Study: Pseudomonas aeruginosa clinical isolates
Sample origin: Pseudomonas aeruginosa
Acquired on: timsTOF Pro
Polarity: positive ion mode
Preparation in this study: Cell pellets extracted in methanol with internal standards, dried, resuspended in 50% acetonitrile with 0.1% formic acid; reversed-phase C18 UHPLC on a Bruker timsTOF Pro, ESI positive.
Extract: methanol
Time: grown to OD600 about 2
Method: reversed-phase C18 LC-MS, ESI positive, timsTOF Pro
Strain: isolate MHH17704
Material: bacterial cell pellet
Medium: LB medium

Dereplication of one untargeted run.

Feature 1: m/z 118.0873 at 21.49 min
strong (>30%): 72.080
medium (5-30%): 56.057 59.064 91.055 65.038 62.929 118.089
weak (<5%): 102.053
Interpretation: Ion formula C5H12NO2+; adduct and structure open.
Assigned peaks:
65.038 = C5H5+ (loss of 2 H2O + NH3)
72.080 = C4H10N+ (loss of CH2O2)

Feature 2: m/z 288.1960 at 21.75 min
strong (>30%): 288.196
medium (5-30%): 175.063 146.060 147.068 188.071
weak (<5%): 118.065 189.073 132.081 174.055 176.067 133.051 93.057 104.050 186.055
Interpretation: Level 3: related to the [M+H]+ ion of 2-heptyl-3-hydroxy-4(1H)-Quinolone, CCCCCCCc1[nH]c2ccccc2c(=O)c1O, with +C2H4 (+28.0313 Da). Likely C18H25NO2, observed as [M+H]+. The scaffold is a hypothesis.
Assigned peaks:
104.050 = C7H6N+ (loss of C11H20O2)
118.065 = C8H8N+ (loss of C10H18O2)
132.081 = C9H10N+ (loss of C9H16O2)
146.060 = C9H8NO+ (loss of C9H18O)
147.068 = C9H9NO+•
174.055 = C10H8NO2+ (loss of C8H18)
175.063 = C10H9NO2+•
188.071 = C11H10NO2+ (loss of C7H16)
288.196 = C18H26NO2+ (precursor)

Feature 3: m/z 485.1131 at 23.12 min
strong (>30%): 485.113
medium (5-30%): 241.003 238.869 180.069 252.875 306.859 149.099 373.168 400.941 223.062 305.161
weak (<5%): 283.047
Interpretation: Unknown.

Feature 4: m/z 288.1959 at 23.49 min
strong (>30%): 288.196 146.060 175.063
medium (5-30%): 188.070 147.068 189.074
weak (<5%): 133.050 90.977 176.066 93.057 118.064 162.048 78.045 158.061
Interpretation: Not annotated.

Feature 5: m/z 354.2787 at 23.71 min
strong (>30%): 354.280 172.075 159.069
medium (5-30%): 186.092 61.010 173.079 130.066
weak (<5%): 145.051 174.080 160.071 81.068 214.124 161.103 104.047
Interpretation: Likely formula C24H35NO ([M+H]+, ion C24H36NO+). Likely class: Quinolines and derivatives.
Assigned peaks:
130.066 = C9H8N+
159.069 = C10H9NO+•
172.075 = C11H10NO+ (loss of C13H26)
186.092 = C12H12NO+ (loss of C12H24)
354.280 = C24H36NO+ (precursor)
Ranked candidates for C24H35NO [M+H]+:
CCCCCCCCC=CCCCCCc1cc(=O)c2ccccc2[nH]1 (in silico) 0.14
other 0.86
